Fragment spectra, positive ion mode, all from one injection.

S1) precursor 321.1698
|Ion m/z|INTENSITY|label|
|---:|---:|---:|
|321.1698|100|precursor|
|303.1596|59|C18H23O4+|
|303.1248|21||
|285.1489|37|C18H21O3+|
|285.1125|35||
|275.1645|33|C17H23O3+|
|267.1017|31||
|261.1489|37|C16H21O3+|
|257.1539|39|C17H21O2+|
|257.1183|28|C16H17O3+|
|243.1384|23|C16H19O2+|
|239.1071|39|C16H15O2+|
|229.1221|21|C15H17O2+|
|225.0915|46|C15H13O2+|
|215.1431|23|C15H19O+|
|211.1118|18|C15H15O+|
|201.1274|18|C14H17O+|
|197.1326|18|C15H17+|
|197.0964|18||
|187.1118|17|C13H15O+|
|175.1118|22|C12H15O+|
|173.1325|22|C13H17+|
|173.0964|19|C12H13O+|
|171.1171|21|C13H15+|
|161.0964|19|C11H13O+|
|159.1169|22|C12H15+|
|157.1014|24|C12H13+|
|145.1013|23|C11H13+|
|133.1013|27|C10H13+|
|131.0856|16|C10H11+|
|121.1013|18|C9H13+|
|119.0856|20|C9H11+|
|107.0857|24|C8H11+|
|105.0698|17|C8H9+|
|95.0856|18|C7H11+|
|93.0700|17|C7H9+|
ID: Ion formula C18H25O5+; adduct and structure open. Confidence 1.00. RT = 389 s

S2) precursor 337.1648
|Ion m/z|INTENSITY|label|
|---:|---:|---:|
|337.1651|96|precursor|
|320.1561|31||
|319.1912|43||
|319.1544|100|C18H23O5+|
|301.1803|58||
|301.1438|65|C18H21O4+|
|291.1595|51|C17H23O4+|
|283.1695|34||
|273.1850|31||
|273.1489|78|C17H21O3+|
|259.1332|42|C16H19O3+|
|255.1747|46||
|255.1383|41|C17H19O2+|
|247.1329|34|C15H19O3+|
|245.1541|49|C16H21O2+|
|231.1380|44|C15H19O2+|
|227.1434|35|C16H19O+|
|217.1224|32|C14H17O2+|
|213.1275|32|C15H17O+|
|203.1066|31|C13H15O2+|
|191.0708|34|C11H11O3+|
|189.1274|32|C13H17O+|
|185.1326|31|C14H17+|
|171.1170|41|C13H15+|
|161.0964|31|C11H13O+|
|159.1171|45|C12H15+|
|157.1014|43|C12H13+|
|145.1012|40|C11H13+|
|135.0805|31|C9H11O+|
|133.1013|34|C10H13+|
|123.0806|30|C8H11O+|
|121.1013|35|C9H13+|
|119.0855|39|C9H11+|
|107.0856|37|C8H11+|
|93.0700|35|C7H9+|
|81.0701|30|C6H9+|
ID: Ion formula C18H25O6+; adduct and structure open. Confidence 1.00. RT = 390 s

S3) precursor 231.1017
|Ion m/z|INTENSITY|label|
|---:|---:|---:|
|231.1017|100|precursor|
|213.0908|3|C14H13O2+|
|203.1066|6|C13H15O2+|
|185.0961|56|C13H13O+|
|167.0856|64|C13H11+|
|157.1013|16|C12H13+|
|143.0856|47|C11H11+|
|141.0699|31|C11H9+|
|129.0699|11|C10H9+|
ID: Ion formula C14H15O3+; adduct and structure open. Confidence 1.00. RT = 391 s

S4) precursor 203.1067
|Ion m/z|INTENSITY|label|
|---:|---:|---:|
|185.0962|24|C13H13O+|
|167.0857|10|C13H11+|
|157.1014|14|C12H13+|
|143.0857|100|C11H11+|
|141.0700|13|C11H9+|
|129.0699|14|C10H9+|
|128.0621|5||
ID: Ion formula C13H15O2+; adduct and structure open. Confidence 1.00. Co-elutes with S2, which gives this ion as a fragment: possibly formed in the source. RT = 392 s

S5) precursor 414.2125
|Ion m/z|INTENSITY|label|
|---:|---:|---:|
|397.1909|36||
|397.1469|16||
|379.2143|17||
|379.1753|100|C20H27O7+|
|379.1367|24||
|365.1598|23|C19H25O7+|
|361.2023|32||
|361.1647|66|C20H25O6+|
|351.1811|37|C19H27O6+|
|351.1435|24|C18H23O7+|
|347.1492|18|C19H23O6+|
|343.1915|18||
|343.1540|30|C20H23O5+|
|337.1653|21|C18H25O6+|
|333.1699|68|C19H25O5+|
|333.1329|17|C18H21O6+|
|319.1544|30|C18H23O5+|
|315.1593|50|C19H23O4+|
|305.1751|18|C18H25O4+|
|305.1387|17|C17H21O5+|
|301.1438|27|C18H21O4+|
|297.1484|16|C19H21O3+|
|287.1643|26|C18H23O3+|
|273.1488|25|C17H21O3+|
|269.1540|20|C18H21O2+|
|259.1332|21||
|255.1383|20|C17H19O2+|
|231.1380|17|C15H19O2+|
|217.1228|18|C14H17O2+|
|187.1121|16|C13H15O+|
|161.0961|17|C11H13O+|
|159.1169|17|C12H15+|
|135.0807|17|C9H11O+|
|133.1012|16|C10H13+|
|121.1012|17|C9H13+|
|107.0855|18|C8H11+|
ID: Ion C20H32NO8+, likely [M+NH4]+ of C20H28O8; structure open. Confidence 0.98. RT = 395 s

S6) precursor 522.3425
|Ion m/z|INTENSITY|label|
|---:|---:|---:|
|522.3432|100|precursor|
|504.3327|41|C29H46NO6+|
|487.1875|3||
|486.3222|11|C29H44NO5+|
|448.3426|9|C27H46NO4+|
|430.3330|3|C27H44NO3+|
|135.0805|3|C9H11O+|
|110.0966|59|C7H12N+|
|109.0649|3|C7H9O+|
|93.0700|5|C7H9+|
|81.0701|3|C6H9+|
ID: Ion formula C29H48NO7+; adduct and structure open. Confidence 1.00. RT = 395 s

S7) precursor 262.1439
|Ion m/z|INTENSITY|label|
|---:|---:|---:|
|262.1440|100|precursor|
|244.1333|4|C15H18NO2+|
|227.1069|38|C15H15O2+|
|215.1069|5|C14H15O2+|
|209.0964|6|C15H13O+|
|199.1119|20|C14H15O+|
|187.1118|5|C13H15O+|
|184.0970|68|C9H14NO3+|
|181.1013|5|C14H13+|
|166.0869|4|C9H12NO2+|
|155.0704|3|C8H11O3+|
|138.0915|5|C8H12NO+|
|123.0805|4|C8H11O+|
|105.0700|6|C8H9+|
|100.0394|4|C4H6NO2+|
|95.0856|5|C7H11+|
|81.0701|3|C6H9+|
ID: Ion formula C15H20NO3+; adduct and structure open. Confidence 1.00. RT = 396 s

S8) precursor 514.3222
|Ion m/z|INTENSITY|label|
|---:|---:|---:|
|497.2968|12|C23H45O11+|
|347.2074|8||
|303.1808|12||
|231.1590|5|C12H23O4+|
|215.1273|5|C11H19O4+|
|195.1227|4|C8H19O5+|
|177.1123|11|C8H17O4+|
|143.1068|9|C8H15O2+|
|133.0860|59|C6H13O3+|
|117.0548|5|C5H9O3+|
|99.0805|25|C6H11O+|
|99.0442|100|C5H7O2+|
|89.0598|73|C4H9O2+|
|87.0442|12|C4H7O2+|
|81.0701|12|C6H9+|
ID: Ion C23H48NO11+, likely [M+NH4]+ of C23H44O11; structure open. Confidence 0.96. RT = 396 s

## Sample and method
Source given for the study: environmental samples
MS platform: Q Exactive
Study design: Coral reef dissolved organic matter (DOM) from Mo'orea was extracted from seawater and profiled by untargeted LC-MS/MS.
Method: Q Exactive LC-MS/MS, PPL extract
Setting: coral reef, Mo'orea
Material: seawater DOM (PPL extract)
Title: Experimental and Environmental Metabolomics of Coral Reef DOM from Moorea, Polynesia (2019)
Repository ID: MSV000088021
